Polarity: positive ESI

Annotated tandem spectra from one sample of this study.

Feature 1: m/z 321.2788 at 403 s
55.0548 309 C4H7+
67.0546 697 C5H7+
69.0703 463 C5H9+
81.0701 999 C6H9+
83.0857 321 C6H11+
87.0442 361 C4H7O2+
93.0700 463 C7H9+
95.0856 892 C7H11+
107.0857 347 C8H11+
109.1013 420 C8H13+
113.0599 493 C6H9O2+
121.1014 428 C9H13+
184.8894 451
321.2791 372 C21H37O2+ (precursor)
-> The ion is C21H37O2+. Confidence 1.00.

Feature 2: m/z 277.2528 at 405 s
57.0704 43 C4H9+
67.0546 192 C5H7+
81.0336 63 C5H5O+
81.0701 74 C6H9+
83.0856 51 C6H11+
90.9768 57
95.0492 999 C6H7O+
95.0855 64 C7H11+
96.0525 48
97.0649 54 C6H9O+
97.1013 39
115.0756 55
149.0237 97
277.2526 322 C19H33O+ (precursor)
-> The ion is C19H33O+. Confidence 1.00.
Possible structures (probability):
  1-(furan-2-yl)pentadecan-1-ol, CCCCCCCCCCCCCCC(O)c1ccco1 as [M+H-H2O]+: 0.08
  2-[(E)-pentadec-1-enyl]furan, CCCCCCCCCCCCCC=Cc1ccco1 as [M+H]+: 0.06
  not listed: 0.86

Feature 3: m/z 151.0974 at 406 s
88.0043 505
89.0598 588
97.0096 236
109.0762 313 C6H9N2+ loss of CH2N2
110.0602 267
110.0714 788 C5H8N3+ loss of C2H3N
111.0792 999
111.0917 266 C6H11N2+ loss of CN2
112.0871 275 C5H10N3+ loss of C2HN
122.0714 261 C6H8N3+ loss of CH3N
124.0874 419 C6H10N3+ loss of HCN
128.0196 260
134.0716 276 C7H8N3+ loss of NH3
151.0981 961 C7H11N4+ (precursor)
-> The ion is C7H11N4+. Confidence 0.96.

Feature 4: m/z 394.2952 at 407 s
67.0546 526 C5H7+
69.0702 327 C5H9+
81.0701 999 C6H9+
93.0700 321 C7H9+
95.0856 826 C7H11+
107.0857 314 C8H11+
109.1014 590 C8H13+
119.0857 377 C9H11+
121.1014 443 C9H13+
123.1171 487 C9H15+
133.1016 451 C10H13+
149.1327 311 C11H17+
317.2475 556 C21H33O2+ loss of C2H7NO2
335.2583 443 C21H35O3+ loss of C2H5NO
-> The ion is C23H40NO4+. Confidence 1.00.

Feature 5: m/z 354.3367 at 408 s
55.0548 177 C4H7+
57.0704 153 C4H9+
67.0546 236 C5H7+
69.0702 432 C5H9+
81.0700 326 C6H9+
83.0857 376 C6H11+
95.0492 999 C6H7O+
95.0856 413 C7H11+
97.1014 404 C7H13+
109.1014 271 C8H13+
113.0598 935 C6H9O2+
147.1171 152 C11H15+
277.2527 684 C19H33O+ loss of C3H11NO
295.2631 257 C19H35O2+ loss of C3H9N
-> Ion C22H44NO2+, likely [M+NH4]+ of C22H40O2; structure open. Confidence 0.89.

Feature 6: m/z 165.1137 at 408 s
59.0608 89 C2H7N2+
83.0606 153 C4H7N2+ loss of C4H6N2
84.9599 74
107.0605 124 C6H7N2+ loss of C2H6N2
120.0811 193
122.0714 84 C6H8N3+ loss of C2H5N
123.0669 34
123.0798 68
123.0919 29
124.0872 999 C6H10N3+ loss of C2H3N
125.0712 112
125.0825 271 C5H9N4+ loss of C3H4
148.0872 185 C8H10N3+ loss of NH3
165.1138 219 C8H13N4+ (precursor)
-> The ion is C8H13N4+. Confidence 1.00.

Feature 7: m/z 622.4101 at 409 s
81.0701 101 C6H9+
95.0855 80 C7H11+
121.1014 84 C9H13+
135.1171 123 C10H15+
147.1171 99 C11H15+
149.1325 97 C11H17+
161.1326 96 C12H17+
175.1485 112 C13H19+
185.0965 567 C13H13O+
186.1000 92
231.1017 541 C14H15O3+
247.1694 79 C16H23O2+
357.2788 999 C24H37O2+
358.2823 284
-> Ion C38H56NO6+, likely [M+NH4]+ of C38H52O6; structure open. Confidence 0.94.
Possible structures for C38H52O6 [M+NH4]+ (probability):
  COc1ccc2cc(C(C)C(=O)OC3CCC4(C)C(C3)CC(O)C3C4CCC4(C)C(C(C)CCC(=O)O)CCC34)ccc2c1 (in silico): 0.09
  COc1ccc2cc(C(C)C(=O)OC3CCC4(C)C(CCC5C4CC(O)C4(C)C(C(C)CCC(=O)O)CCC54)C3)ccc2c1 (in silico): 0.03
  not listed: 0.88

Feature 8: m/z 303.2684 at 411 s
57.0704 314 C4H9+
67.0546 383 C5H7+
69.0702 373 C5H9+
81.0337 999 C5H5O+
81.0700 375 C6H9+
83.0857 315 C6H11+
90.9767 453
95.0492 760 C6H7O+
95.0856 395 C7H11+
109.1014 262 C8H13+
119.0858 231 C9H11+
121.1014 384 C9H13+
131.0859 233 C10H11+
303.2680 408 C21H35O+ (precursor)
-> The ion is C21H35O+. Confidence 1.00.
